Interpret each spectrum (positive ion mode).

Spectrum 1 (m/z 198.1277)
55.9351 | 6; 72.0451 | 3; 74.0970 | 25; 83.0860 | 2; 88.9689 | 3; 91.0546 | 100 <C7H7+ (C7H9N lost)>; 92.0579 | 7; 100.0761 | 7; 106.0654 | 2; 125.0025 | 3; 128.9508 | 16; 135.9451 | 7; 146.9613 | 10; 153.9561 | 4; 158.9607 | 3; 168.0236 | 3; 174.9847 | 6; 176.9729 | 8; 181.1014 | 4; 185.9803 | 3; 194.9435 | 2; 198.1284 | 7 <precursor>
Call: The ion is C14H16N+. (p = 1.00). Retention 2.6 min.

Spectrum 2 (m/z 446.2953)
57.0704 | 4 <C4H9+>; 59.0498 | 100 <C3H7O+>; 73.0475 | 5; 74.0970 | 34; 87.0445 | 4 <C4H7O2+>; 89.0601 | 82 <C4H9O2+>; 90.0635 | 4; 91.0576 | 4; 103.0757 | 77 <C5H11O2+>; 104.0789 | 5; 117.0913 | 3; 133.0858 | 30 <C6H13O3+>; 134.0889 | 3; 147.1019 | 14 <C7H15O3+>; 177.1119 | 7 <C8H17O4+>; 182.1903 | 25 <C12H24N+>; 370.3087 | 3
Call: The ion is C19H44NO10+. Likely class: Organooxygen compounds. (p = 0.96). Retention 2.6 min.

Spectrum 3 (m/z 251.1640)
57.0342 | 13 <C3H5O+ (C12H18O2 lost)>; 59.0498 | 100 <C3H7O+ (C12H16O2 lost)>; 67.0549 | 10 <C5H7+ (C10H16O3 lost)>; 69.0343 | 10 <C4H5O+ (C11H18O2 lost)>; 69.0706 | 10 <C5H9+ (C10H14O3 lost)>; 81.0702 | 18 <C6H9+ (C9H14O3 lost)>; 85.0654 | 14 <C5H9O+ (C10H14O2 lost)>; 93.0702 | 24 <C7H9+ (C8H14O3 lost)>; 95.0497 | 14 <C6H7O+ (C9H16O2 lost)>; 95.0859 | 16 <C7H11+ (C8H12O3 lost)>; 99.0445 | 11 <C5H7O2+ (C10H16O lost)>; 99.0809 | 10 <C6H11O+ (C9H12O2 lost)>; 105.0702 | 14 <C8H9+ (C7H14O3 lost)>; 107.0859 | 13 <C8H11+ (C7H12O3 lost)>; 109.0652 | 17 <C7H9O+ (C8H14O2 lost)>; 119.0860 | 12 <C9H11+ (C6H12O3 lost)>; 121.1015 | 10 <C9H13+ (C6H10O3 lost)>; 123.0804 | 21 <C8H11O+ (C7H12O2 lost)>; 125.0962 | 10 <C8H13O+ (C7H10O2 lost)>; 131.0858 | 11 <C10H11+ (C5H12O3 lost)>; 133.1010 | 17 <C10H13+ (C5H10O3 lost)>; 145.1015 | 10 <C11H13+ (C4H10O3 lost)>; 175.1119 | 14 <C12H15O+ (C3H8O2 lost)>; 188.0706 | 11; 191.1433 | 10 <C13H19O+ (C2H4O2 lost)>; 221.0441 | 12; 233.1541 | 10 <C15H21O2+ (H2O lost)>; 236.0676 | 11
Call: C15H23O3+; most likely C15H22O3 as [M+H]+. No structure assigned. (p = 0.96). Retention 2.7 min.

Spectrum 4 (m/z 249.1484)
57.0341 | 16 <C3H5O+ (C12H16O2 lost)>; 59.0498 | 100 <C3H7O+ (C12H14O2 lost)>; 71.0497 | 11 <C4H7O+ (C11H14O2 lost)>; 81.0705 | 19 <C6H9+ (C9H12O3 lost)>; 85.0653 | 15 <C5H9O+ (C10H12O2 lost)>; 93.0702 | 24 <C7H9+ (C8H12O3 lost)>; 95.0496 | 11 <C6H7O+ (C9H14O2 lost)>; 95.0861 | 16 <C7H11+ (C8H10O3 lost)>; 99.0443 | 13 <C5H7O2+ (C10H14O lost)>; 99.0808 | 12 <C6H11O+ (C9H10O2 lost)>; 105.0703 | 14 <C8H9+ (C7H12O3 lost)>; 107.0856 | 18 <C8H11+ (C7H10O3 lost)>; 109.0651 | 15 <C7H9O+ (C8H12O2 lost)>; 119.0859 | 15 <C9H11+ (C6H10O3 lost)>; 121.0648 | 11 <C8H9O+ (C7H12O2 lost)>; 123.0806 | 21 <C8H11O+ (C7H10O2 lost)>; 131.0858 | 12 <C10H11+ (C5H10O3 lost)>; 133.1012 | 18 <C10H13+ (C5H8O3 lost)>; 135.0802 | 17 <C9H11O+ (C6H10O2 lost)>; 145.1011 | 19 <C11H13+ (C4H8O3 lost)>; 147.1166 | 14 <C11H15+ (C4H6O3 lost)>; 149.0959 | 16 <C10H13O+ (C5H8O2 lost)>; 175.1114 | 14 <C12H15O+ (C3H6O2 lost)>; 219.7761 | 15; 221.0447 | 22; 222.9608 | 13; 236.0677 | 20; 249.1481 | 29 <precursor>
Call: The ion is C15H21O3+. (p = 1.00). Retention 2.8 min.

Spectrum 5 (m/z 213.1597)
55.0548 | 9 <C4H7+ (C7H14N2O2 lost)>; 69.0704 | 6 <C5H9+ (C6H12N2O2 lost)>; 70.0657 | 22 <C4H8N+ (C7H13NO2 lost)>; 71.0860 | 8 <C5H11+ (C6H10N2O2 lost)>; 72.0814 | 32 <C4H10N+ (C7H11NO2 lost)>; 74.0969 | 11 <C4H12N+ (C7H9NO2 lost)>; 81.0703 | 13 <C6H9+ (C5H12N2O2 lost)>; 83.0859 | 11 <C6H11+ (C5H10N2O2 lost)>; 86.0969 | 23 <C5H12N+ (C6H9NO2 lost)>; 95.0858 | 10 <C7H11+ (C4H10N2O2 lost)>; 99.0805 | 8 <C6H11O+ (C5H10N2O lost)>; 100.0761 | 7 <C5H10NO+ (C6H11NO lost)>; 115.0868 | 100 <C5H11N2O+ (C6H10O lost)>; 121.1011 | 8 <C9H13+ (C2H8N2O2 lost)>; 131.0850 | 5 <C10H11+ (CH10N2O2 lost)>; 134.0730 | 14 <C9H10O+•>; 140.1436 | 19 <C9H18N+ (C2H3NO2 lost)>; 141.0003 | 6; 157.1012 | 7; 168.1378 | 8 <C10H18NO+ (CH3NO lost)>; 169.1010 | 5; 171.0800 | 7; 173.0951 | 5; 185.1644 | 9 <C10H21N2O+ (CO lost)>; 187.1118 | 6; 192.9474 | 6; 197.1321 | 5; 213.1604 | 21 <precursor>
Call: Tentative composition C11H21N2O2+. (p = 0.90). Retention 2.8 min.

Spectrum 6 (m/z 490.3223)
57.0704 | 3; 59.0498 | 100 <C3H7O+>; 60.0530 | 3; 73.0652 | 4 <C4H9O+>; 74.0970 | 45; 87.0444 | 8 <C4H7O2+>; 89.0602 | 80 <C4H9O2+>; 90.0634 | 2; 103.0757 | 77 <C5H11O2+>; 104.0788 | 4; 133.0859 | 36 <C6H13O3+>; 134.0886 | 2; 147.1016 | 15 <C7H15O3+>; 148.1047 | 3; 177.1116 | 6 <C8H17O4+>; 217.9989 | 10; 303.3376 | 2
Call: The ion is C21H48NO11+. Likely class: Organooxygen compounds. (p = 0.92). Retention 2.8 min.

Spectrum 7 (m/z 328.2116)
57.0705 | 7 <C4H9+>; 74.0970 | 100 <C4H12N+>; 75.1002 | 3; 81.0705 | 5 <C6H9+>; 93.0702 | 4; 95.0491 | 3; 95.0858 | 3; 105.0705 | 3; 109.0650 | 3; 119.0856 | 3; 137.0596 | 12 <C8H9O2+ (C9H21NO3 lost)>; 149.0600 | 3; 151.0751 | 12 <C9H11O2+ (C8H19NO3 lost)>; 163.0745 | 4; 167.1065 | 11 <C10H15O2+ (C7H15NO3 lost)>; 175.0750 | 3; 187.1115 | 3; 189.0913 | 5; 195.0799 | 3; 211.1112 | 3; 218.7910 | 3; 225.1269 | 3; 227.1060 | 4; 253.0858 | 3; 253.1215 | 3; 255.1006 | 3; 285.1109 | 3; 313.1416 | 3
Call: The ion is C17H30NO5+. (p = 0.94). Retention 3.0 min.

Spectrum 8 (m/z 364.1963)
74.0970 | 4; 81.0704 | 10 <C6H9+>; 87.0445 | 4; 95.0859 | 3; 121.1014 | 2; 139.1117 | 5 <C9H15O+>; 167.1066 | 100 <C10H15O2+ (C6H15NO6 lost)>; 168.1099 | 12
Call: C16H30NO8+; most likely C16H26O8 as [M+NH4]+. No structure assigned. (p = 0.99). Retention 3.0 min.

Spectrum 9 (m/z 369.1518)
57.0705 | 1 <C4H9+>; 74.0970 | 16; 75.1002 | 1; 89.0600 | 1 <C4H9O2+>; 91.0576 | 1; 99.0442 | 1; 107.0858 | 1; 121.1011 | 1; 123.1168 | 1; 185.0419 | 15 <C6H10NaO5+ (C10H16O3 lost)>; 186.0450 | 1; 189.0884 | 11 <C10H14NaO2+ (C6H12O6 lost)>; 190.0924 | 1; 203.0524 | 15 <C6H12NaO6+ (C10H14O2 lost)>; 204.0565 | 1; 207.0990 | 17 <C10H16NaO3+ (C6H10O5 lost)>; 208.1023 | 2; 216.1224 | 1; 369.1514 | 100 <precursor>
Call: C16H26NaO8+; most likely C16H26O8 as [M+Na]+. No structure assigned. This ion alone may not settle the call. (p = 0.92). Retention 3.0 min.

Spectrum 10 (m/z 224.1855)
55.0549 | 48 <C4H7+ (C6H19NO4 lost)>; 57.0706 | 27 <C4H9+ (C6H17NO4 lost)>; 67.0548 | 40 <C5H7+ (C5H19NO4 lost)>; 69.0338 | 15 <C4H5O+ (C6H21NO3 lost)>; 69.0702 | 18 <C5H9+ (C5H17NO4 lost)>; 71.0495 | 19 <C4H7O+ (C6H19NO3 lost)>; 79.0544 | 17 <C6H7+ (C4H19NO4 lost)>; 81.0704 | 29 <C6H9+ (C4H17NO4 lost)>; 83.0861 | 29 <C6H11+ (C4H15NO4 lost)>; 89.0602 | 100 <C4H9O2+ (C6H17NO2 lost)>; 93.0702 | 21 <C7H9+ (C3H17NO4 lost)>; 95.0858 | 16 <C7H11+ (C3H15NO4 lost)>; 96.0448 | 23; 97.1015 | 62 <C7H13+ (C3H13NO4 lost)>; 101.0965 | 21 <C6H13O+ (C4H13NO3 lost)>; 107.0857 | 37 <C8H11+ (C2H15NO4 lost)>; 109.0648 | 17 <C7H9O+ (C3H17NO3 lost)>; 109.1011 | 15 <C8H13+ (C2H13NO4 lost)>; 121.1009 | 18 <C9H13+ (CH13NO4 lost)>; 125.0962 | 66 <C8H13O+ (C2H13NO3 lost)>; 133.0857 | 18; 135.0799 | 17; 151.0960 | 17 <C6H15O4+ (C4H11N lost)>; 155.9748 | 23; 177.9565 | 14; 189.1111 | 31; 206.0371 | 24; 213.0649 | 24
Call: The ion is C10H26NO4+. This ion alone may not settle the call. (p = 0.95). Retention 3.1 min.

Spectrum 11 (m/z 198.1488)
55.9350 | 15; 57.0341 | 7 <C3H5O+ (C8H15NO lost)>; 71.0495 | 7 <C4H7O+ (C7H13NO lost)>; 72.0448 | 7 <C3H6NO+ (C8H14O lost)>; 74.0970 | 100 <C4H12N+ (C7H8O2 lost)>; 81.0702 | 7 <C6H9+ (C5H11NO2 lost)>; 83.0859 | 11 <C6H11+ (C5H9NO2 lost)>; 88.9689 | 10; 95.0861 | 10 <C7H11+ (C4H9NO2 lost)>; 99.0444 | 48 <C5H7O2+ (C6H13N lost)>; 100.0761 | 28 <C5H10NO+ (C6H10O lost)>; 100.1125 | 26 <C6H14N+ (C5H6O2 lost)>; 119.0854 | 6 <C9H11+ (C2H9NO2 lost)>; 125.0024 | 9; 128.9508 | 53; 135.9451 | 22; 143.0851 | 8; 146.9612 | 30; 153.9558 | 12; 157.1010 | 7; 158.9621 | 14; 159.1163 | 6; 174.9849 | 14; 176.9725 | 24; 184.0546 | 9; 186.0340 | 8; 194.9436 | 9; 198.1492 | 8 <precursor>
Call: The ion is C11H20NO2+. (p = 0.96). Retention 3.1 min.

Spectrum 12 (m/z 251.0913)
59.0498 | 11 <C3H7O+ (C10H8O4 lost)>; 69.0341 | 5 <C4H5O+ (C9H10O4 lost)>; 81.0702 | 6 <C6H9+ (C7H6O5 lost)>; 85.0652 | 9 <C5H9O+ (C8H6O4 lost)>; 93.0703 | 16 <C7H9+ (C6H6O5 lost)>; 95.0857 | 8 <C7H11+ (C6H4O5 lost)>; 99.0446 | 6 <C5H7O2+ (C8H8O3 lost)>; 105.0703 | 8 <C8H9+ (C5H6O5 lost)>; 107.0859 | 9 <C8H11+ (C5H4O5 lost)>; 109.0650 | 7 <C7H9O+ (C6H6O4 lost)>; 111.0806 | 6 <C7H11O+ (C6H4O4 lost)>; 119.0857 | 8 <C9H11+ (C4H4O5 lost)>; 123.0807 | 10 <C8H11O+ (C5H4O4 lost)>; 125.0959 | 9; 133.1013 | 12 <C10H13+ (C3H2O5 lost)>; 135.0803 | 6 <C9H11O+ (C4H4O4 lost)>; 145.1013 | 6 <C11H13+ (C2H2O5 lost)>; 147.1166 | 8; 149.0961 | 5 <C10H13O+ (C3H2O4 lost)>; 157.1008 | 5; 175.1122 | 9; 191.1068 | 9; 218.0572 | 26 <C12H10O4+•>; 233.0808 | 100 <C13H13O4+ (H2O lost)>; 233.1526 | 7; 234.0844 | 17; 236.0705 | 6; 251.0916 | 17 <precursor>
Call: C13H15O5+; most likely C13H14O5 as [M+H]+. No structure assigned. (p = 0.99). Retention 3.2 min.

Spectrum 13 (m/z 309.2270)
57.0342 | 6 <C3H5O+>; 59.0498 | 100 <C3H7O+>; 60.0532 | 4; 69.0341 | 4 <C4H5O+>; 71.0498 | 3; 74.0971 | 17; 81.0703 | 4 <C6H9+>; 85.0652 | 4; 93.0704 | 6 <C7H9+>; 95.0494 | 4 <C6H7O+>; 95.0858 | 4 <C7H11+>; 99.0440 | 6 <C5H7O2+>; 105.0701 | 3; 107.0859 | 6 <C8H11+>; 109.0651 | 5 <C7H9O+>; 111.0807 | 4 <C7H11O+ (C8H22O5 lost)>; 117.0914 | 10 <C6H13O2+ (C9H20O4 lost)>; 121.0649 | 3; 123.0807 | 5 <C8H11O+ (C7H22O5 lost)>; 125.0961 | 8 <C8H13O+ (C7H20O5 lost)>; 133.1013 | 6 <C10H13+ (C5H20O6 lost)>; 135.0806 | 4; 139.0754 | 3; 149.0962 | 4; 171.1167 | 3; 175.1113 | 4; 187.1126 | 3; 219.0984 | 4
Call: C15H33O6+; most likely C15H32O6 as [M+H]+. No structure assigned. (p = 0.98). Retention 3.2 min.
Structure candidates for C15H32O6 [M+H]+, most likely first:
- PPG (5), CC(O)COC(C)COC(C)COC(C)COC(C)CO, p=0.15
- not listed, p=0.85

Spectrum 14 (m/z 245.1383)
55.0185 | 5 <C3H3O+ (C9H18O4 lost)>; 55.0549 | 39 <C4H7+ (C8H14O5 lost)>; 57.0342 | 26 <C3H5O+ (C9H16O4 lost)>; 59.0498 | 2; 67.0548 | 18 <C5H7+ (C7H14O5 lost)>; 69.0341 | 9 <C4H5O+ (C8H16O4 lost)>; 69.0705 | 7 <C5H9+ (C7H12O5 lost)>; 79.0548 | 10 <C6H7+ (C6H14O5 lost)>; 81.0704 | 12 <C6H9+ (C6H12O5 lost)>; 83.0497 | 4 <C5H7O+ (C7H14O4 lost)>; 83.0860 | 40 <C6H11+ (C6H10O5 lost)>; 84.0893 | 3; 93.0704 | 7 <C7H9+ (C5H12O5 lost)>; 97.1015 | 100 <C7H13+ (C5H8O5 lost)>; 98.1048 | 8; 107.0858 | 24 <C8H11+ (C4H10O5 lost)>; 109.1013 | 4 <C8H13+ (C4H8O5 lost)>; 117.0701 | 3; 125.0962 | 95 <C8H13O+ (C4H8O4 lost)>; 126.0994 | 10; 135.0806 | 9 <C9H11O+ (C3H10O4 lost)>; 143.1064 | 5 <C8H15O2+ (C4H6O3 lost)>; 153.0909 | 6 <C9H13O2+ (C3H8O3 lost)>; 171.1016 | 9 <C9H15O3+ (C3H6O2 lost)>; 189.1120 | 51 <C9H17O4+ (C3H4O lost)>; 190.1156 | 6; 227.1266 | 8; 245.1378 | 26 <precursor>
Call: The ion is C12H21O5+. (p = 1.00). Retention 3.2 min.

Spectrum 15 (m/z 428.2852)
57.0706 | 9 <C4H9+>; 73.0654 | 2; 74.0970 | 100; 75.1003 | 4; 85.0653 | 9 <C5H9O+>; 87.0445 | 14 <C4H7O2+>; 89.0601 | 28 <C4H9O2+>; 129.0905 | 5 <C7H13O2+>; 133.0860 | 11 <C6H13O3+>; 173.1179 | 2
Call: The ion is C19H42NO9+. (p = 0.97). Retention 3.3 min.

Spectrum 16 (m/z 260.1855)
58.0658 | 100 <C3H8N+>; 69.0704 | 14 <C5H9+ (C8H17NO4 lost)>; 76.0762 | 50 <C3H10NO+ (C10H16O3 lost)>; 79.0546 | 8 <C6H7+ (C7H19NO4 lost)>; 81.0705 | 12 <C6H9+ (C7H17NO4 lost)>; 93.0703 | 12 <C7H9+ (C6H17NO4 lost)>; 95.0858 | 11 <C7H11+ (C6H15NO4 lost)>; 97.0651 | 8 <C6H9O+ (C7H17NO3 lost)>; 107.0858 | 8 <C8H11+ (C5H15NO4 lost)>; 119.0854 | 9 <C9H11+ (C4H15NO4 lost)>; 121.1014 | 14 <C9H13+ (C4H13NO4 lost)>; 131.0856 | 8 <C10H11+ (C3H15NO4 lost)>; 132.1023 | 26 <C6H14NO2+ (C7H12O2 lost)>; 133.1015 | 8 <C10H13+ (C3H13NO4 lost)>; 139.1113 | 12 <C9H15O+ (C4H11NO3 lost)>; 143.0854 | 8 <C11H11+ (C2H15NO4 lost)>; 145.1012 | 9 <C11H13+ (C2H13NO4 lost)>; 157.1223 | 27 <C9H17O2+ (C4H9NO2 lost)>; 159.1164 | 8 <C12H15+ (CH11NO4 lost)>; 173.0962 | 10; 173.1321 | 8; 184.1335 | 8 <C10H18NO2+ (C3H8O2 lost)>; 203.1066 | 8; 217.1216 | 8; 218.1093 | 8; 224.1641 | 27 <C13H22NO2+ (2 H2O lost)>; 242.1750 | 74 <C13H24NO3+ (H2O lost)>; 243.1794 | 12
Call: The ion is C13H26NO4+. (p = 1.00). Retention 3.3 min.

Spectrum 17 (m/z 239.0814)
67.0549 | 5; 71.0497 | 5; 79.0544 | 5 <C6H7+ (C8H4N2O2 lost)>; 81.0702 | 8; 84.0447 | 8 <C4H6NO+ (C10H5NO lost)>; 89.0600 | 7; 93.0699 | 6; 95.0494 | 7 <C6H7O+ (C8H4N2O lost)>; 95.0859 | 8; 97.0650 | 5; 99.0444 | 6; 107.0858 | 8; 109.0650 | 4; 119.0859 | 5; 121.1010 | 7; 123.0803 | 6; 145.1012 | 4; 171.0802 | 5 <C12H11O+ (C2N2O lost)>; 183.1173 | 5; 185.9014 | 5; 194.9437 | 6; 197.0710 | 100 <C12H9N2O+ (C2H2O lost)>; 198.0748 | 16; 203.9117 | 5; 217.8777 | 15; 217.9592 | 4; 222.0540 | 6; 239.0814 | 100 <precursor>
Call: C14H11N2O2+; most likely C14H10N2O2 as [M+H]+. No structure assigned. (p = 0.84). Retention 3.4 min.

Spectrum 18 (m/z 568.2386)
57.0343 | 5 <C3H5O+>; 57.0706 | 7 <C4H9+>; 71.0497 | 37 <C4H7O+>; 74.0970 | 100; 85.0289 | 28 <C4H5O2+>; 129.0547 | 17 <C6H9O3+>; 137.0600 | 6 <C8H9O2+>; 147.0637 | 6; 160.0511 | 7; 164.0919 | 5 <C6H14NO4+>; 175.0752 | 81 <C11H11O2+>; 176.0782 | 7; 191.0694 | 13; 201.0546 | 15 <C12H9O3+>; 219.0650 | 77 <C12H11O4+>; 220.0669 | 6; 249.0757 | 11 <C13H13O5+>; 303.3403 | 5; 402.8719 | 4
Call: The ion is C27H38NO12+. (p = 1.00). Retention 3.4 min.

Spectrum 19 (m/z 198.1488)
55.0550 | 9 <C4H7+ (C7H13NO2 lost)>; 55.9351 | 17; 69.0703 | 6 <C5H9+ (C6H11NO2 lost)>; 72.0450 | 55 <C3H6NO+ (C8H14O lost)>; 74.0970 | 100 <C4H12N+ (C7H8O2 lost)>; 79.0546 | 6 <C6H7+ (C5H13NO2 lost)>; 81.0704 | 6 <C6H9+ (C5H11NO2 lost)>; 83.0860 | 14 <C6H11+ (C5H9NO2 lost)>; 88.9688 | 6; 93.0702 | 6 <C7H9+ (C4H11NO2 lost)>; 100.0760 | 34 <C5H10NO+ (C6H10O lost)>; 106.9920 | 7; 107.0856 | 14 <C8H11+ (C3H9NO2 lost)>; 125.0026 | 9; 125.0959 | 9 <C8H13O+ (C3H7NO lost)>; 128.9509 | 48; 135.9453 | 18; 145.1009 | 7 <C11H13+ (2 H2O + NH3 lost)>; 146.9613 | 27; 153.0906 | 7 <C9H13O2+ (C2H7N lost)>; 153.9560 | 12; 158.9613 | 10; 159.1167 | 7; 170.1535 | 16 <C10H20NO+ (CO lost)>; 174.9852 | 11; 176.9727 | 19; 194.9434 | 9; 198.1486 | 15 <precursor>
Call: The ion is C11H20NO2+. (p = 0.96). Retention 3.5 min.

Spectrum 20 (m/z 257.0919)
67.0548 | 3; 81.0702 | 4 <C6H9+ (C8H4N2O3 lost)>; 84.0449 | 36 <C4H6NO+ (C10H7NO2 lost)>; 88.0762 | 17; 93.0702 | 4; 95.0858 | 5; 107.0858 | 5; 112.0396 | 100 <C5H6NO2+ (C9H7NO lost)>; 113.0432 | 7; 119.0855 | 5; 130.0500 | 14 <C5H8NO3+ (C9H5N lost)>; 135.0802 | 4; 140.0341 | 23 <C6H6NO3+ (C8H7N lost)>; 143.0851 | 5 <C11H11+ (C3H2N2O3 lost)>; 145.1008 | 4 <C11H13+ (C3N2O3 lost)>; 157.1011 | 4 <C12H13+ (C2N2O3 lost)>; 159.1169 | 4; 171.1179 | 5; 184.0066 | 8; 199.1121 | 3; 211.1086 | 4; 213.1269 | 4; 218.8399 | 3; 239.0447 | 4; 240.0694 | 6; 240.1594 | 14; 241.1605 | 3; 257.0917 | 7 <precursor>
Call: Tentative composition C14H13N2O3+. (p = 0.60). Retention 3.5 min.

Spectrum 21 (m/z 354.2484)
57.0705 | 13 <C4H9+>; 59.0498 | 59 <C3H7O+>; 73.0471 | 5; 74.0970 | 100; 81.0703 | 4 <C6H9+>; 85.0653 | 17 <C5H9O+>; 87.0446 | 18 <C4H7O2+>; 89.0601 | 12 <C4H9O2+>; 91.0581 | 4; 93.0703 | 4 <C7H9+>; 95.0495 | 4 <C6H7O+>; 95.0857 | 5 <C7H11+>; 103.0757 | 36 <C5H11O2+>; 107.0855 | 7 <C8H11+>; 109.0648 | 6 <C7H9O+>; 117.0910 | 4; 119.0857 | 4 <C9H11+>; 123.0800 | 4; 125.0595 | 4; 129.0909 | 7 <C7H13O2+>; 133.0854 | 5 <C6H13O3+>; 135.0799 | 5 <C9H11O+>; 137.0596 | 15 <C8H9O2+>; 147.0803 | 4; 147.1014 | 7 <C7H15O3+>; 151.0386 | 5 <C8H7O3+>; 175.0751 | 6 <C11H11O2+ (C5H25NO5 lost)>; 203.0692 | 8
Call: The ion is C16H36NO7+. (p = 0.93). Retention 3.5 min.

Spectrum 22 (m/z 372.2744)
57.0705 | 8 <C4H9+>; 73.0290 | 3; 74.0970 | 100 <C4H12N+>; 75.1002 | 5; 81.0701 | 3; 83.0494 | 3; 93.0700 | 4; 95.0857 | 4; 97.0651 | 3; 99.0442 | 3; 107.0856 | 5 <C8H11+>; 109.0651 | 3; 119.0856 | 3; 121.1013 | 3; 123.0805 | 4; 131.0854 | 3; 133.1006 | 3; 135.0805 | 3; 137.0600 | 7 <C8H9O2+>; 145.1007 | 4; 147.0808 | 4; 151.0386 | 4 <C8H7O3+>; 161.0590 | 3; 173.0959 | 3; 201.0920 | 3; 218.7887 | 5; 253.0854 | 3; 311.0906 | 3
Call: The ion is C20H38NO5+. (p = 0.99). Retention 3.6 min.

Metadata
Source given for the study: environmental samples
Acquired on: Q Exactive HF
Study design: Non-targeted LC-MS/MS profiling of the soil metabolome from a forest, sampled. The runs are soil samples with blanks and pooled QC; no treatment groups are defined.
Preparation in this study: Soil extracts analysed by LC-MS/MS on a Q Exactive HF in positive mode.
Sample: material: forest soil; setting: forest; method: positive mode LC-MS/MS, Q Exactive HF
Project: Tuebingen Forest Soil Meta-Metabolome
Tags: Soil, Meta-Metabolome
